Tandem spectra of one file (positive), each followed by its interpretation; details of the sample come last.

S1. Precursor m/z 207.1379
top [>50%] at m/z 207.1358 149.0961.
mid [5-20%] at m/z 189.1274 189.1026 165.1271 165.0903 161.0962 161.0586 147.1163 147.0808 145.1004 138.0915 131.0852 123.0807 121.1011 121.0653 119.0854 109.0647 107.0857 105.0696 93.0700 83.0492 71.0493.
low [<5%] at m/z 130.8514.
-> No confident match or formula. Retention 72 s.

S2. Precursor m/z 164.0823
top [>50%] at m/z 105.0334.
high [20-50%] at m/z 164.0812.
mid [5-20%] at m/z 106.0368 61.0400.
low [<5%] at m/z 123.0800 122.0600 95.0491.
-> C8H10N3O+; most likely C8H9N3O as [M+H]+. No structure assigned. Likely class: Benzene and substituted derivatives. Confidence 0.97. Retention 73 s.
Chance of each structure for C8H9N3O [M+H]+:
  0.48 N-(diaminomethylidene)benzamide, NC(N)=NC(=O)c1ccccc1
  0.52 not listed
Peak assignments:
  105.0334: C7H5O+ (CH5N3 lost)
  122.0600: C7H8NO+ (CH2N2 lost)
  164.0812: precursor

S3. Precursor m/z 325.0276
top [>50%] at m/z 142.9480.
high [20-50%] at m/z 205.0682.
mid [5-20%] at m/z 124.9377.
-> Unassigned. Retention 23 s.

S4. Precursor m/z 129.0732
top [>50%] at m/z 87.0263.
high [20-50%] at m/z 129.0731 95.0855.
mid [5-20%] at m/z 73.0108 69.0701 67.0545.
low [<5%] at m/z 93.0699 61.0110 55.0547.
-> Composition C7H13S+; not identified further. Confidence 1.00. Retention 86 s.
Peak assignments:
  55.0547: C4H7+ (C3H6S lost)
  67.0545: C5H7+ (C2H6S lost)
  69.0701: C5H9+ (C2H4S lost)
  73.0108: C3H5S+ (C4H8 lost)
  87.0263: C4H7S+ (C3H6 lost)
  95.0855: C7H11+ (H2S lost)
  129.0731: precursor

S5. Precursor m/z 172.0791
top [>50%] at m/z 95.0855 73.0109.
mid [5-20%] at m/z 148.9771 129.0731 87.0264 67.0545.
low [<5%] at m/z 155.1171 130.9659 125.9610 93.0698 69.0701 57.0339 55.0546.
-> Composition C8H14NOS+; not identified further. Confidence 0.98. Retention 88 s.
Peak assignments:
  67.0545: C5H7+ (C3H7NOS lost)
  73.0109: C3H5S+ (C5H9NO lost)
  87.0264: C4H7S+ (C4H7NO lost)
  93.0698: C7H9+ (CH5NOS lost)
  95.0855: C7H11+ (CH3NOS lost)
  129.0731: C7H13S+ (HNCO lost)

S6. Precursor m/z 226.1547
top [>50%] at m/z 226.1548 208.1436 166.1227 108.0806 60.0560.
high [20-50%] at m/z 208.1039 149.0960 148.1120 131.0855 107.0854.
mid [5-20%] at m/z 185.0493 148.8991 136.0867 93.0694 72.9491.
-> C11H20N3O2+; most likely C11H19N3O2 as [M+H]+. No structure assigned. Confidence 0.74. Retention 76 s.
Peak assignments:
  93.0694: C7H9+ (C4H11N3O2 lost)
  107.0854: C8H11+ (C3H9N3O2 lost)
  108.0806: C7H10N+ (C4H10N2O2 lost)
  131.0855: C10H11+ (CH9N3O2 lost)
  136.0867: C7H10N3+ (C4H10O2 lost)
  148.1120: C10H14N+ (CH6N2O2 lost)
  149.0960: C10H13O+ (CH7N3O lost)
  166.1227: C10H16NO+ (CH4N2O lost)
  208.1436: C11H18N3O+ (H2O lost)
  226.1548: precursor

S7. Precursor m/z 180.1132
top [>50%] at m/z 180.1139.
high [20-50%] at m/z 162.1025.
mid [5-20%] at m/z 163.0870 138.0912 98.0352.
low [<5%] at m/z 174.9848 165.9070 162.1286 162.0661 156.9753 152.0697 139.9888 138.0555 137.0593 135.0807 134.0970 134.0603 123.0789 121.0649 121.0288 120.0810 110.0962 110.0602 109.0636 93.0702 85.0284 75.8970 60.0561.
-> C9H14N3O+; most likely C9H13N3O as [M+H]+. No structure assigned. Confidence 0.89. Retention 40 s.
Peak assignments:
  93.0702: C7H9+ (C2H5N3O lost)
  98.0352: C3H4N3O+ (C6H10 lost)
  110.0602: C6H8NO+ (C3H6N2 lost)
  110.0962: C7H12N+ (C2H2N2O lost)
  120.0810: C8H10N+ (CH4N2O lost)
  121.0649: C8H9O+ (CH5N3 lost)
  134.0603: C8H8NO+ (CH6N2 lost)
  138.0912: C8H12NO+ (CH2N2 lost)
  162.1025: C9H12N3+ (H2O lost)
  163.0870: C9H11N2O+ (NH3 lost)
  180.1139: precursor

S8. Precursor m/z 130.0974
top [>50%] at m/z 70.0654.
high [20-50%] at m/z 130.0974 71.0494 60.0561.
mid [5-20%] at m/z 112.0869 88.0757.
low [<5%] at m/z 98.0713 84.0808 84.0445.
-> C5H12N3O+; most likely C5H11N3O as [M+H]+. No structure assigned. Confidence 0.87. Retention 20 s.
Chance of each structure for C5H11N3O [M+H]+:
  0.15 4-guanidinobutanal, N=C(N)NCCCC=O
  0.15 2-hydroxypyrrolidine-1-carboximidamide, N=C(N)N1CCCC1O
  0.70 not listed
Peak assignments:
  70.0654: C4H8N+ (CH4N2O lost)
  71.0494: C4H7O+ (CH5N3 lost)
  84.0445: C4H6NO+ (CH6N2 lost)
  88.0757: C4H10NO+ (CH2N2 lost)
  112.0869: C5H10N3+ (H2O lost)
  130.0974: precursor

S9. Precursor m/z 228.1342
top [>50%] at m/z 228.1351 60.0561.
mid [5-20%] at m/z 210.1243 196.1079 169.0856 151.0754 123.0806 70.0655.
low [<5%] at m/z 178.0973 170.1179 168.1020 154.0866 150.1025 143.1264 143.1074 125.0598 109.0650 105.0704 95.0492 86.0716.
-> Ion formula probably C10H18N3O3+. Confidence 0.83. Retention 33 s.
Peak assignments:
  70.0655: C4H8N+ (C6H10N2O3 lost)
  86.0716: C3H8N3+ (C7H10O3 lost)
  123.0806: C8H11O+ (C2H7N3O2 lost)
  125.0598: C7H9O2+ (C3H9N3O lost)
  151.0754: C9H11O2+ (CH7N3O lost)
  168.1020: C9H14NO2+ (CH4N2O lost)
  169.0856: C9H13O3+ (CH5N3 lost)
  196.1079: C9H14N3O2+ (CH4O lost)
  210.1243: C10H16N3O2+ (H2O lost)
  228.1351: precursor

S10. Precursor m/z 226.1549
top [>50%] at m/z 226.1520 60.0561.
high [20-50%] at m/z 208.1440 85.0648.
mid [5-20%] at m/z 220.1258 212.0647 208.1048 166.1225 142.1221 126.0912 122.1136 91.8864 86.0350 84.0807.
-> C11H20N3O2+; most likely C11H19N3O2 as [M+H]+. No structure assigned. Confidence 0.84. Retention 46 s.
Chance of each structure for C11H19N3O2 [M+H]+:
  0.49 C=CCCC(=O)NC(=N)NC(=O)CC(C)C
  0.51 not listed
Peak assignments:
  84.0807: C5H10N+ (C6H10N2O2 lost)
  85.0648: C5H9O+ (C6H11N3O lost)
  126.0912: C7H12NO+ (C4H8N2O lost)
  142.1221: C8H16NO+ (C3H4N2O lost)
  166.1225: C10H16NO+ (CH4N2O lost)
  208.1440: C11H18N3O+ (H2O lost)

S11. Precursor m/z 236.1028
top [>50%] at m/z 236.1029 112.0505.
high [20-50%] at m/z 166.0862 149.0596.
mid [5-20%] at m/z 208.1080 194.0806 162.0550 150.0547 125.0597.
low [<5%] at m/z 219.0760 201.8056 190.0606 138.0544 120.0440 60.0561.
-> C11H14N3O3+; most likely C11H13N3O3 as [M+H]+. No structure assigned. Confidence 0.97. Retention 65 s.
Peak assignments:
  112.0505: C4H6N3O+ (C7H8O2 lost)
  120.0440: C7H6NO+ (C4H8N2O2 lost)
  125.0597: C7H9O2+ (C4H5N3O lost)
  149.0596: C9H9O2+ (C2H5N3O lost)
  150.0547: C8H8NO2+ (C3H6N2O lost)
  162.0550: C9H8NO2+ (C2H6N2O lost)
  166.0862: C9H12NO2+ (C2H2N2O lost)
  190.0606: C9H8N3O2+ (C2H6O lost)
  194.0806: C10H12NO3+ (CH2N2 lost)
  208.1080: C10H14N3O2+ (CO lost)
  236.1029: precursor

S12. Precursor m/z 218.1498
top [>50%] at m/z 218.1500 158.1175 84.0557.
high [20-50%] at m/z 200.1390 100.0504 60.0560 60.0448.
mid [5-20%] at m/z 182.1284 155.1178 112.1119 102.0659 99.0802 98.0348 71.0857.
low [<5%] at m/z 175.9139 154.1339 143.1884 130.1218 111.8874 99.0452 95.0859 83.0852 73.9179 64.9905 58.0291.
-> Composition C9H20N3O3+; not identified further. Likely class: Carboxylic acids and derivatives. Confidence 1.00. Retention 66 s.
Peak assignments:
  58.0291: C2H4NO+ (C7H16N2O2 lost)
  60.0448: C2H6NO+ (C7H14N2O2 lost)
  71.0857: C5H11+ (C4H9N3O3 lost)
  84.0557: C3H6N3+ (C6H14O3 lost)
  95.0859: C7H11+ (C2H9N3O3 lost)
  98.0348: C3H4N3O+ (C6H16O2 lost)
  99.0802: C6H11O+ (C3H9N3O2 lost)
  100.0504: C3H6N3O+ (C6H14O2 lost)
  102.0659: C3H8N3O+ (C6H12O2 lost)
  112.1119: C7H14N+ (C2H6N2O3 lost)
  130.1218: C7H16NO+ (C2H4N2O2 lost)
  154.1339: C8H16N3+ (CH2O2 + H2O lost)
  155.1178: C8H15N2O+ (CH5NO2 lost)
  158.1175: C8H16NO2+ (CH4N2O lost)
  182.1284: C9H16N3O+ (2 H2O lost)
  200.1390: C9H18N3O2+ (H2O lost)
  218.1500: precursor

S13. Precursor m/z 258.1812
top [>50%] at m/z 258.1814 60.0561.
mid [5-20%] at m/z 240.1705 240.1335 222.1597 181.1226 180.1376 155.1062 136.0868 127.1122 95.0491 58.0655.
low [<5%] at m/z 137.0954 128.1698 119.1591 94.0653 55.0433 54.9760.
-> Ion formula probably C12H24N3O3+. Confidence 0.64. Retention 41 s.
Peak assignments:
  58.0655: C3H8N+
  94.0653: C6H8N+ (C6H16N2O3 lost)
  95.0491: C6H7O+ (C6H17N3O2 lost)
  127.1122: C8H15O+ (C4H9N3O2 lost)
  136.0868: C7H10N3+ (C5H14O3 lost)
  137.0954: C9H13O+ (C3H11N3O2 lost)
  155.1062: C9H15O2+ (C3H9N3O lost)
  180.1376: C11H18NO+ (CH6N2O2 lost)
  181.1226: C11H17O2+ (CH7N3O lost)
  222.1597: C12H20N3O+ (2 H2O lost)
  240.1705: C12H22N3O2+ (H2O lost)
  258.1814: precursor

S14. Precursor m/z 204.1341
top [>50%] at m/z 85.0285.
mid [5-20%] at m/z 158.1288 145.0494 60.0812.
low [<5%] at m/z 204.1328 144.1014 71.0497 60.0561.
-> Ion formula probably C8H18N3O3+. Confidence 0.58. Retention 29 s.
Peak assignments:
  60.0812: C3H10N+ (C5H8N2O3 lost)
  85.0285: C4H5O2+ (C4H13N3O lost)
  144.1014: C7H14NO2+ (CH4N2O lost)
  158.1288: C7H16N3O+ (CH2O2 lost)
  204.1328: precursor

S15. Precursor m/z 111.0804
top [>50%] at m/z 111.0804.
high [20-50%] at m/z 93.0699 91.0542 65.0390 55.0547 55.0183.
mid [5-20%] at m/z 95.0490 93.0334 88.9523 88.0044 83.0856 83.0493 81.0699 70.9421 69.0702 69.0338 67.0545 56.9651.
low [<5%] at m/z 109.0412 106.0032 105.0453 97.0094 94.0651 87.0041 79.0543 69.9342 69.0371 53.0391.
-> Composition C7H11O+; not identified further. Confidence 1.00. Retention 68 s.
Peak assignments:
  53.0391: C4H5+ (C3H6O lost)
  55.0183: C3H3O+ (C4H8 lost)
  55.0547: C4H7+ (C3H4O lost)
  65.0390: C5H5+ (C2H6O lost)
  67.0545: C5H7+ (C2H4O lost)
  69.0338: C4H5O+ (C3H6 lost)
  69.0702: C5H9+ (C2H2O lost)
  79.0543: C6H7+ (CH4O lost)
  81.0699: C6H9+ (CH2O lost)
  83.0493: C5H7O+ (C2H4 lost)
  83.0856: C6H11+ (CO lost)
  93.0699: C7H9+ (H2O lost)
  95.0490: C6H7O+ (CH4 lost)
  111.0804: precursor

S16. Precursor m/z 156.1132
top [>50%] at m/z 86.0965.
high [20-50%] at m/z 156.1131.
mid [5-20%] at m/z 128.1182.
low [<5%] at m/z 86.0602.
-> C7H14N3O+; most likely C7H13N3O as [M+H]+. No structure assigned. Confidence 0.98. Retention 60 s.
Chance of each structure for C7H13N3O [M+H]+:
  0.15 2-amino-4-butyl-1,4-dihydroimidazol-5-one, CCCCC1N=C(N)NC1=O
  0.10 2-amino-4,4-diethyl-1H-imidazol-5-one, CCC1(CC)N=C(N)NC1=O
  0.05 2-amino-4-(2-methylpropyl)-1,4-dihydroimidazol-5-one, CC(C)CC1N=C(N)NC1=O
  0.70 not listed
Peak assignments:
  86.0602: C4H8NO+ (C3H6N2 lost)
  86.0965: C5H12N+ (C2H2N2O lost)
  128.1182: C6H14N3+ (CO lost)
  156.1131: precursor

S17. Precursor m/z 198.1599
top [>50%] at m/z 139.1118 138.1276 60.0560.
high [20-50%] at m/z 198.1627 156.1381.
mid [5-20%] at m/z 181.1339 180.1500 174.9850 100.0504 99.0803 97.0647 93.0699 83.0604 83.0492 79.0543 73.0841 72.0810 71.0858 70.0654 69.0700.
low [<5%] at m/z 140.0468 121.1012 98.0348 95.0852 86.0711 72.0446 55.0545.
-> Composition C10H20N3O+; not identified further. Confidence 0.98. Retention 89 s.
Peak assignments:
  69.0700: C5H9+ (C5H11N3O lost)
  70.0654: C4H8N+ (C6H12N2O lost)
  71.0858: C5H11+ (C5H9N3O lost)
  72.0810: C4H10N+ (C6H10N2O lost)
  79.0543: C6H7+ (C4H13N3O lost)
  83.0492: C5H7O+ (C5H13N3 lost)
  83.0604: C4H7N2+ (C6H13NO lost)
  86.0711: C3H8N3+ (C7H12O lost)
  93.0699: C7H9+ (C3H11N3O lost)
  95.0852: C7H11+ (C3H9N3O lost)
  97.0647: C6H9O+ (C4H11N3 lost)
  98.0348: C3H4N3O+ (C7H16 lost)
  99.0803: C6H11O+ (C4H9N3 lost)
  100.0504: C3H6N3O+ (C7H14 lost)
  121.1012: C9H13+ (CH7N3O lost)
  138.1276: C9H16N+ (CH4N2O lost)
  139.1118: C9H15O+ (CH5N3 lost)
  156.1381: C9H18NO+ (CH2N2 lost)
  180.1500: C10H18N3+ (H2O lost)
  181.1339: C10H17N2O+ (NH3 lost)

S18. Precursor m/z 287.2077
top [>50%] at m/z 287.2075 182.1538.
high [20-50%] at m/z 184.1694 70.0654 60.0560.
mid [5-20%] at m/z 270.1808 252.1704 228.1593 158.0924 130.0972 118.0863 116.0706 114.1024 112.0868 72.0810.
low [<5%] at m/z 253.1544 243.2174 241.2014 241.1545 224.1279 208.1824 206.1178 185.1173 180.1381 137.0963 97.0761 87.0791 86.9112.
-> C13H27N4O3+; most likely C13H26N4O3 as [M+H]+. No structure assigned. Likely class: Carboxylic acids and derivatives. Confidence 0.97. Retention 61 s.
Peak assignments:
  70.0654: C4H8N+
  72.0810: C4H10N+
  97.0761: C5H9N2+ (C8H18N2O3 lost)
  112.0868: C5H10N3+ (C8H17NO3 lost)
  114.1024: C5H12N3+ (C8H15NO3 lost)
  116.0706: C5H10NO2+ (C8H17N3O lost)
  118.0863: C5H12NO2+ (C8H15N3O lost)
  130.0972: C5H12N3O+ (C8H15NO2 lost)
  158.0924: C6H12N3O2+ (C7H15NO lost)
  180.1381: C11H18NO+ (C2H9N3O2 lost)
  182.1538: C11H20NO+ (C2H7N3O2 lost)
  184.1694: C11H22NO+ (C2H5N3O2 lost)
  185.1173: C10H17O3+ (C3H10N4 lost)
  228.1593: C12H22NO3+ (CH5N3 lost)
  243.2174: C12H27N4O+ (CO2 lost)
  252.1704: C13H22N3O2+ (H2O + NH3 lost)
  270.1808: C13H24N3O3+ (NH3 lost)
  287.2075: precursor

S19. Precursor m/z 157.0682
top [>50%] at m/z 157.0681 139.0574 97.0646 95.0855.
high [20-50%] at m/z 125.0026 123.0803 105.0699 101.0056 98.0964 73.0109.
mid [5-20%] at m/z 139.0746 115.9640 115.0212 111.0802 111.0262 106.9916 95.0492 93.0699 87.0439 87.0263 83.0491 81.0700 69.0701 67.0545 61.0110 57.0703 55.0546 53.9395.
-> Composition C8H13OS+; not identified further. Confidence 0.96. Retention 91 s.
Peak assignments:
  55.0546: C4H7+ (C4H6OS lost)
  57.0703: C4H9+ (C4H4OS lost)
  61.0110: C2H5S+ (C6H8O lost)
  67.0545: C5H7+ (C3H6OS lost)
  69.0701: C5H9+ (C3H4OS lost)
  73.0109: C3H5S+ (C5H8O lost)
  81.0700: C6H9+ (C2H4OS lost)
  83.0491: C5H7O+ (C3H6S lost)
  87.0263: C4H7S+ (C4H6O lost)
  93.0699: C7H9+ (CH4OS lost)
  95.0492: C6H7O+ (C2H6S lost)
  95.0855: C7H11+ (CH2OS lost)
  97.0646: C6H9O+ (C2H4S lost)
  101.0056: C4H5OS+ (C4H8 lost)
  105.0699: C8H9+ (H4OS lost)
  111.0262: C6H7S+ (C2H6O lost)
  111.0802: C7H11O+ (CH2S lost)
  115.0212: C5H7OS+ (C3H6 lost)
  123.0803: C8H11O+ (H2S lost)
  139.0574: C8H11S+ (H2O lost)
  157.0681: precursor

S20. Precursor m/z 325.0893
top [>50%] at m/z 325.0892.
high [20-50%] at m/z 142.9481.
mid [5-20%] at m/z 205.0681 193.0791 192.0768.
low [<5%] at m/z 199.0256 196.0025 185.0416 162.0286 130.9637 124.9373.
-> No confident match or formula. Retention 25 s.

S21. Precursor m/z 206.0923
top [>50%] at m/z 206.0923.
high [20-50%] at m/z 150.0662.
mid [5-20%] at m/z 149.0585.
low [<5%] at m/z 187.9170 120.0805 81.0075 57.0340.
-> C10H12N3O2+; most likely C10H11N3O2 as [M+H]+. No structure assigned. Confidence 0.97. Retention 41 s.
Peak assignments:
  57.0340: C3H5O+ (C7H7N3O lost)
  120.0805: C8H10N+ (C2H2N2O2 lost)
  149.0585: C7H7N3O+•
  150.0662: C7H8N3O+ (C3H4O lost)
  206.0923: precursor

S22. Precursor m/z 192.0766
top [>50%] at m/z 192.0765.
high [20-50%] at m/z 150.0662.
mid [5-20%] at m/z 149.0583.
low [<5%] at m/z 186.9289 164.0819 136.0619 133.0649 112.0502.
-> Composition C9H10N3O2+; not identified further. Confidence 0.99. Retention 27 s.
Peak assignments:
  149.0583: C7H7N3O+•
  150.0662: C7H8N3O+ (C2H2O lost)
  192.0765: precursor

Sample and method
Source given for the study: environmental samples
Mass spectrometer: Q Exactive
Sample: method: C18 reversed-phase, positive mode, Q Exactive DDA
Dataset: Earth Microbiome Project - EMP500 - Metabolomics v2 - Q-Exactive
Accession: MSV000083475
